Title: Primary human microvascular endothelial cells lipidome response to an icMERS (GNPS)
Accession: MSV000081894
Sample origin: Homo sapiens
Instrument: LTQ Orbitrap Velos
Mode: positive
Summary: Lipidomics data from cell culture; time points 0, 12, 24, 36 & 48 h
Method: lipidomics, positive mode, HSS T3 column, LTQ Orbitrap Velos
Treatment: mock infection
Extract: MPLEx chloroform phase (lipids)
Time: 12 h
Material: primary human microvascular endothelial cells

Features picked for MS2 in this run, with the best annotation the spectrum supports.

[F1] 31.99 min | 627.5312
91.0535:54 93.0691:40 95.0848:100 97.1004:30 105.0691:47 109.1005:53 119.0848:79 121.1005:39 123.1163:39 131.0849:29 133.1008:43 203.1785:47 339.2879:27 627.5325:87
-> Ion C41H71O4+, likely [M+H-H2O]+ of C41H72O5; structure open. Likely class: Glycerolipids.
Annotated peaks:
627.5325 = C41H71O4+ precursor
339.2879 = C21H39O3+
203.1785 = C15H23+
133.1008 = C10H13+
131.0849 = C10H11+
123.1163 = C9H15+
121.1005 = C9H13+
119.0848 = C9H11+
109.1005 = C8H13+
105.0691 = C8H9+
97.1004 = C7H13+
95.0848 = C7H11+
93.0691 = C7H9+
91.0535 = C7H7+

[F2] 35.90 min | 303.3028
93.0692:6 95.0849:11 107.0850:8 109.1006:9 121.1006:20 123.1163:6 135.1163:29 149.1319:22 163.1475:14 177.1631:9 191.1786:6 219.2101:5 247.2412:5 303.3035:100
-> The ion is C22H39+.
Ranked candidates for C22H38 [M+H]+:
CCC=CCC=CCC=CCC=CCCCCCCCCC (in silico) (0.11)
something else (0.89)
Annotated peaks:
303.3035 = C22H39+ precursor
247.2412 = C18H31+ (loss of C4H8)
219.2101 = C16H27+ (loss of C6H12)
191.1786 = C14H23+ (loss of C8H16)
177.1631 = C13H21+ (loss of C9H18)
163.1475 = C12H19+ (loss of C10H20)
149.1319 = C11H17+ (loss of C11H22)
135.1163 = C10H15+ (loss of C12H24)
123.1163 = C9H15+ (loss of C13H24)
121.1006 = C9H13+ (loss of C13H26)
109.1006 = C8H13+ (loss of C14H26)
107.0850 = C8H11+ (loss of C14H28)
95.0849 = C7H11+
93.0692 = C7H9+

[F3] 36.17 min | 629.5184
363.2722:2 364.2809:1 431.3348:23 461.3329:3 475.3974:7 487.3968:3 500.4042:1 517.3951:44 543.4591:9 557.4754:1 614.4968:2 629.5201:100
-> Unassigned.

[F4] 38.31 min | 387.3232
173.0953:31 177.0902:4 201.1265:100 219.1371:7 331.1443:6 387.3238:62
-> Ion formula probably C26H43O2+.
Annotated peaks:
387.3238 = C26H43O2+ precursor
219.1371 = C14H19O2+ (loss of C12H24)
201.1265 = C14H17O+ (loss of C12H26O)
177.0902 = C11H13O2+
173.0953 = C12H13O+

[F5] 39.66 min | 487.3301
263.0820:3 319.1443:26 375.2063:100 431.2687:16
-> Ion C30H48O3P+, likely [M+H]+ of C30H47O3P; structure open.
Ranked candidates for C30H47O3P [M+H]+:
CCP(=O)(Oc1ccc(C(C)(C)C)cc1C(C)(C)C)Oc1ccc(C(C)(C)C)cc1C(C)(C)C (in silico) (0.08)
bis(2,4-ditert-butyl-6-methylphenyl) hydrogen phosphite, Cc1cc(C(C)(C)C)cc(C(C)(C)C)c1OP(O)Oc1c(C)cc(C(C)(C)C)cc1C(C)(C)C (0.06)
bis(2,4-ditert-butylphenyl) ethyl phosphite, CCOP(Oc1ccc(C(C)(C)C)cc1C(C)(C)C)Oc1ccc(C(C)(C)C)cc1C(C)(C)C (0.04)
bis(2,6-ditert-butyl-4-methylphenyl) hydrogen phosphite, Cc1cc(C(C)(C)C)c(OP(O)Oc2c(C(C)(C)C)cc(C)cc2C(C)(C)C)c(C(C)(C)C)c1 (0.04)
something else (0.78)
Annotated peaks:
431.2687 = C26H40O3P+ (loss of C4H8)
375.2063 = C22H32O3P+ (loss of C8H16)
319.1443 = C18H24O3P+ (loss of C12H24)

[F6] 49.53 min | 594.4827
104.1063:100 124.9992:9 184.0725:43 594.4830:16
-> The ion is C32H69NO6P+.
Annotated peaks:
594.4830 = C32H69NO6P+ precursor
184.0725 = C5H15NO4P+
124.9992 = C2H6O4P+
104.1063 = C5H14NO+

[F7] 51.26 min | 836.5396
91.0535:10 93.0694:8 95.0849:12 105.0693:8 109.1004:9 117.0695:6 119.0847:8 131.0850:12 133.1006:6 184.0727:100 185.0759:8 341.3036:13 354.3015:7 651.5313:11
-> Ion C46H79NO10P+, likely [M+H]+ of C46H78NO10P; structure open. Likely class: Glycerophospholipids.
Annotated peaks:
341.3036 = C21H41O3+
184.0727 = C5H15NO4P+
133.1006 = C10H13+
131.0850 = C10H11+
119.0847 = C9H11+
117.0695 = C9H9+
109.1004 = C8H13+
105.0693 = C8H9+
95.0849 = C7H11+
93.0694 = C7H9+
91.0535 = C7H7+

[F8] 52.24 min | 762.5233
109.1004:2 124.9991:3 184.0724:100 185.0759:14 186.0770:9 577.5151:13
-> Ion C40H77NO10P+, likely [M+H]+ of C40H76NO10P; structure open.
Annotated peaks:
577.5151 = C37H69O4+ (loss of C3H8NO6P)
184.0724 = C5H15NO4P+

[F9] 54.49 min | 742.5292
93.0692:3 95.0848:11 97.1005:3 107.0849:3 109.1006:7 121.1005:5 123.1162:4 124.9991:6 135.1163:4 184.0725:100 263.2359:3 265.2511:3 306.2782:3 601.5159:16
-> The ion is C41H77NO8P+. Likely class: Glycerophospholipids.
Annotated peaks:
601.5159 = C39H69O4+ (loss of C2H8NO4P)
184.0725 = C5H15NO4P+
135.1163 = C10H15+
124.9991 = C2H6O4P+
121.1005 = C9H13+
109.1006 = C8H13+
95.0848 = C7H11+

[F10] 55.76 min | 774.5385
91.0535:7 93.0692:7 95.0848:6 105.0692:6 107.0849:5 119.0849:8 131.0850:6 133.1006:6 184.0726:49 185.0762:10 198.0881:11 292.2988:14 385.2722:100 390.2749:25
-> The ion is C45H77NO7P+.
Annotated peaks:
390.2749 = C20H41NO4P+
385.2722 = C25H37O3+
292.2988 = C20H38N+
198.0881 = C6H17NO4P+
184.0726 = C5H15NO4P+
133.1006 = C10H13+
131.0850 = C10H11+
119.0849 = C9H11+
107.0849 = C8H11+
105.0692 = C8H9+
95.0848 = C7H11+
93.0692 = C7H9+
91.0535 = C7H7+

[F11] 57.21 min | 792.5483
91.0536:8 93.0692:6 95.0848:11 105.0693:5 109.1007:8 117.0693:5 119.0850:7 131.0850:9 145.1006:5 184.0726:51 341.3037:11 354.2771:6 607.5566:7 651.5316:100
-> The ion is C45H79NO8P+. Likely class: Glycerophospholipids.
Annotated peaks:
651.5316 = C43H71O4+ (loss of C2H8NO4P)
354.2771 = C24H36NO+
341.3037 = C21H41O3+
184.0726 = C5H15NO4P+
145.1006 = C11H13+
131.0850 = C10H11+
119.0850 = C9H11+
117.0693 = C9H9+
109.1007 = C8H13+
105.0693 = C8H9+
95.0848 = C7H11+
93.0692 = C7H9+
91.0536 = C7H7+

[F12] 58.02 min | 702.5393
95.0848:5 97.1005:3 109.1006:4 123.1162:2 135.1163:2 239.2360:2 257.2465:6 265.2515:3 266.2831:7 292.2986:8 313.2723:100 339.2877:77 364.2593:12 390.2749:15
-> The ion is C39H77NO7P+. Likely class: Glycerophospholipids.
Annotated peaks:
390.2749 = C20H41NO4P+
364.2593 = C18H39NO4P+
339.2877 = C21H39O3+
313.2723 = C19H37O3+
292.2986 = C20H38N+
266.2831 = C18H36N+
257.2465 = C16H33O2+
109.1006 = C8H13+
95.0848 = C7H11+

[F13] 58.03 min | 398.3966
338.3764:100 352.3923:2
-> Ion C25H52NO2+, likely [M+H]+ of C25H51NO2; structure open.
Annotated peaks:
338.3764 = C23H48N+ (loss of C2H4O2)

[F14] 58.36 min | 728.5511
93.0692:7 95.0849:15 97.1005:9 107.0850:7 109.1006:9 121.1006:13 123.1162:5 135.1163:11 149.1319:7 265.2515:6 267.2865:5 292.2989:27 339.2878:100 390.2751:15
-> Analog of PE O-35:2; mass difference +12.0000, +C. (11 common, 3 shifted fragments) Ion C41H79NO7P+, neutral C41H78NO7P. The scaffold is a hypothesis.
Annotated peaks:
339.2878 = C21H39O3+
265.2515 = C18H33O+
149.1319 = C11H17+
135.1163 = C10H15+
123.1162 = C9H15+
121.1006 = C9H13+
109.1006 = C8H13+
107.0850 = C8H11+
97.1005 = C7H13+
95.0849 = C7H11+
93.0692 = C7H9+

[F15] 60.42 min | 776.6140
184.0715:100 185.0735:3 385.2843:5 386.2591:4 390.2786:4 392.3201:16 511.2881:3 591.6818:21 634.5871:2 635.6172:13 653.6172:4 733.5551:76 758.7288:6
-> Level 3: PC 35:0 | C43H86NO8P | [M+H]+.
Annotated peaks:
390.2786 = C27H36NO+
385.2843 = C22H42O3P+
184.0715 = C5H15NO4P+

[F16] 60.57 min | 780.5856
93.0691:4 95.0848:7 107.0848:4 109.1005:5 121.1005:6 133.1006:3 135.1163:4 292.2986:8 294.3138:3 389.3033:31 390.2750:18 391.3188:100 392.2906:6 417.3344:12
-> Ion C45H83NO7P+, likely [M+H]+ of C45H82NO7P; structure open. Likely class: Glycerophospholipids.
Annotated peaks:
417.3344 = C27H45O3+
392.2906 = C20H43NO4P+
391.3188 = C25H43O3+
390.2750 = C20H41NO4P+
389.3033 = C25H41O3+
292.2986 = C20H38N+
135.1163 = C10H15+
121.1005 = C9H13+
109.1005 = C8H13+
95.0848 = C7H11+
93.0691 = C7H9+

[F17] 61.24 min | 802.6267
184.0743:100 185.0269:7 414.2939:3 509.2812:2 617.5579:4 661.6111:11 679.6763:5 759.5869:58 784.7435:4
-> The ion is C45H89NO8P+. Likely class: Glycerophospholipids.
Annotated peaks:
759.5869 = C43H84O8P+ (loss of C2H5N)
661.6111 = C43H81O4+ (loss of C2H8NO4P)
617.5579 = C37H78O4P+ (loss of C8H11NO4)
184.0743 = C12H10NO+

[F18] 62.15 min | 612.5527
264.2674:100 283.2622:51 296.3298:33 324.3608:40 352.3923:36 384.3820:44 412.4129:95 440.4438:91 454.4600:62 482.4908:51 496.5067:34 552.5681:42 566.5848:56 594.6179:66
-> The ion is C37H74NO5+. Likely class: Glycerolipids.
Annotated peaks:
496.5067 = C32H66NO2+ (loss of C5H8O3)
482.4908 = C31H64NO2+ (loss of C6H10O3)
454.4600 = C29H60NO2+ (loss of C8H14O3)
440.4438 = C28H58NO2+ (loss of C9H16O3)
412.4129 = C26H54NO2+
384.3820 = C24H50NO2+
352.3923 = C24H50N+
324.3608 = C22H46N+
296.3298 = C20H42N+
283.2622 = C18H35O2+
264.2674 = C18H34N+

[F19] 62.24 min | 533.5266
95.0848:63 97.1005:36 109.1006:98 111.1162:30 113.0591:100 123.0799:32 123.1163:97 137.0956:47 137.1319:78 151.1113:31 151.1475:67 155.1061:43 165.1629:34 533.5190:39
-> The ion is C36H69O2+.
Annotated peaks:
165.1629 = C12H21+
155.1061 = C9H15O2+
151.1475 = C11H19+
151.1113 = C10H15O+
137.1319 = C10H17+
137.0956 = C9H13O+
123.1163 = C9H15+
123.0799 = C8H11O+
113.0591 = C6H9O2+
111.1162 = C8H15+
109.1006 = C8H13+
97.1005 = C7H13+
95.0848 = C7H11+

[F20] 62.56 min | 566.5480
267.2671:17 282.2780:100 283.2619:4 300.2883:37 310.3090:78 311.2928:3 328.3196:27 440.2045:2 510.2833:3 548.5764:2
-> Ion C36H72NO3+, likely [M+H]+ of C36H71NO3; structure open. Likely class: Fatty Acyls.
Ranked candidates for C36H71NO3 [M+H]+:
N-hexadecanoyl-N-(2-hydroxyethyl)octadecanamide, CCCCCCCCCCCCCCCCCC(=O)N(CCO)C(=O)CCCCCCCCCCCCCCC (0.06)
CCCCCCCCCCCCCCCCCC(=O)NCCOC(=O)CCCCCCCCCCCCCCC (in silico) (0.03)
CCCCCCCCCCCCCCCCCC(=O)OCCNC(=O)CCCCCCCCCCCCCCC (in silico) (0.03)
something else (0.88)
Annotated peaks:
328.3196 = C20H42NO2+
310.3090 = C20H40NO+
300.2883 = C18H38NO2+
283.2619 = C18H35O2+
282.2780 = C18H36NO+
267.2671 = C18H35O+

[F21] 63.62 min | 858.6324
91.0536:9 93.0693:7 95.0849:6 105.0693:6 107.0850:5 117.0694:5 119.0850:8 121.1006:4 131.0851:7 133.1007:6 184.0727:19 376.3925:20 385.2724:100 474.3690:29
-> The ion is C51H89NO7P+. Likely class: Glycerophospholipids.
Annotated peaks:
385.2724 = C25H37O3+
376.3925 = C26H50N+
184.0727 = C5H15NO4P+
133.1007 = C10H13+
131.0851 = C10H11+
121.1006 = C9H13+
119.0850 = C9H11+
117.0694 = C9H9+
107.0850 = C8H11+
105.0693 = C8H9+
95.0849 = C7H11+
93.0693 = C7H9+
91.0536 = C7H7+

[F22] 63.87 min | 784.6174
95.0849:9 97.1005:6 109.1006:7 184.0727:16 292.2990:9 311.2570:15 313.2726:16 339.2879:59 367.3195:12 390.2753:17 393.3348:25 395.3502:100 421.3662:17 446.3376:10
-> The ion is C45H87NO7P+. Likely class: Glycerophospholipids.
Annotated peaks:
446.3376 = C24H49NO4P+
421.3662 = C27H49O3+
395.3502 = C25H47O3+
393.3348 = C25H45O3+
390.2753 = C20H41NO4P+
367.3195 = C23H43O3+
339.2879 = C21H39O3+
313.2726 = C19H37O3+
311.2570 = C19H35O3+
292.2990 = C20H38N+
184.0727 = C5H15NO4P+
109.1006 = C8H13+
97.1005 = C7H13+
95.0849 = C7H11+

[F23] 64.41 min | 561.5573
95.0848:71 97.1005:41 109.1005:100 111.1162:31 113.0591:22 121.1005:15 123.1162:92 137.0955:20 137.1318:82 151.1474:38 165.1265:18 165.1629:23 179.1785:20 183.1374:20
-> Ion formula probably C38H73O2+.
Annotated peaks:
183.1374 = C11H19O2+
179.1785 = C13H23+
165.1629 = C12H21+
165.1265 = C11H17O+
151.1474 = C11H19+
137.1318 = C10H17+
137.0955 = C9H13O+
123.1162 = C9H15+
121.1005 = C9H13+
113.0591 = C6H9O2+
111.1162 = C8H15+
109.1005 = C8H13+
97.1005 = C7H13+
95.0848 = C7H11+

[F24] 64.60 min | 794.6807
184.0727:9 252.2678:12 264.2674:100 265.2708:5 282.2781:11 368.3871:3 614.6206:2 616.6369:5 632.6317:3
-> Ion C48H92NO7+, likely [M+H-H2O]+ of C48H93NO8; structure open. Likely class: Sphingolipids.
Annotated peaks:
616.6369 = C42H82NO+ (loss of C6H10O6)
282.2781 = C18H36NO+
264.2674 = C18H34N+
252.2678 = C17H34N+

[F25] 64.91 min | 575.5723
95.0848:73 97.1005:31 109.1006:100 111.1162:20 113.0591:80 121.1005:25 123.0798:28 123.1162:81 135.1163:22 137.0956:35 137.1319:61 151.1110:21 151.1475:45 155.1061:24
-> Ion formula probably C39H75O2+.
Annotated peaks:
155.1061 = C9H15O2+
151.1475 = C11H19+
151.1110 = C10H15O+
137.1319 = C10H17+
137.0956 = C9H13O+
135.1163 = C10H15+
123.1162 = C9H15+
123.0798 = C8H11O+
121.1005 = C9H13+
113.0591 = C6H9O2+
111.1162 = C8H15+
109.1006 = C8H13+
97.1005 = C7H13+
95.0848 = C7H11+

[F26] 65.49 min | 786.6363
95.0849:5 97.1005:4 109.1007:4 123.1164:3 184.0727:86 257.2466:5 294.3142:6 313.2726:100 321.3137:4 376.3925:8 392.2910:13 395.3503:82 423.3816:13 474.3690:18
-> The ion is C45H89NO7P+.
Annotated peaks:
474.3690 = C26H53NO4P+
423.3816 = C27H51O3+
395.3503 = C25H47O3+
392.2910 = C20H43NO4P+
376.3925 = C26H50N+
313.2726 = C19H37O3+
294.3142 = C20H40N+
257.2466 = C16H33O2+
184.0727 = C5H15NO4P+
109.1007 = C8H13+
95.0849 = C7H11+

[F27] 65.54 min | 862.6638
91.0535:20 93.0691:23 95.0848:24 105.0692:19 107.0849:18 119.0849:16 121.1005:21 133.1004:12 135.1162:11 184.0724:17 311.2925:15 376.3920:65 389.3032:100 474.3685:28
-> The ion is C51H93NO7P+. Likely class: Glycerophospholipids.
Annotated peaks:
474.3685 = C26H53NO4P+
389.3032 = C25H41O3+
376.3920 = C26H50N+
311.2925 = C20H39O2+
184.0724 = C5H15NO4P+
135.1162 = C10H15+
133.1004 = C10H13+
121.1005 = C9H13+
119.0849 = C9H11+
107.0849 = C8H11+
105.0692 = C8H9+
95.0848 = C7H11+
93.0691 = C7H9+
91.0535 = C7H7+

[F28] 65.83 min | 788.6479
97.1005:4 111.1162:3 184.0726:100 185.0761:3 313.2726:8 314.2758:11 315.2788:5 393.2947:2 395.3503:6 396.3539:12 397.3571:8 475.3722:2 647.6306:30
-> The ion is C45H91NO7P+. Likely class: Glycerophospholipids.
Annotated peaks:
647.6306 = C43H83O3+ (loss of C2H8NO4P)
395.3503 = C25H47O3+
313.2726 = C19H37O3+
184.0726 = C5H15NO4P+

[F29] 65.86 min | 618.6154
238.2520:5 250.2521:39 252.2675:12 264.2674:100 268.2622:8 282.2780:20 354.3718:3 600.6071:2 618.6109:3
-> Level 3: Cer 41:1;O2 | C41H81NO3 | [M+H-H2O]+.
Annotated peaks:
618.6109 = C41H80NO2+ precursor
282.2780 = C18H36NO+
268.2622 = C17H34NO+
264.2674 = C18H34N+
252.2675 = C17H34N+
250.2521 = C17H32N+
238.2520 = C16H32N+

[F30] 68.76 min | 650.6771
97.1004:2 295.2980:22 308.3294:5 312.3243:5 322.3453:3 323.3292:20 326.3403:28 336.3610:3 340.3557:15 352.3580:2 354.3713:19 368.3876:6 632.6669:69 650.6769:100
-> Ion formula probably C43H88NO2+.
Annotated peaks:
650.6769 = C43H88NO2+ precursor
632.6669 = C43H86NO+ (loss of H2O)
368.3876 = C24H50NO+
354.3713 = C23H48NO+
340.3557 = C22H46NO+
336.3610 = C23H46N+
326.3403 = C21H44NO+
323.3292 = C22H43O+
322.3453 = C22H44N+
312.3243 = C20H42NO+
308.3294 = C21H42N+
295.2980 = C20H39O+
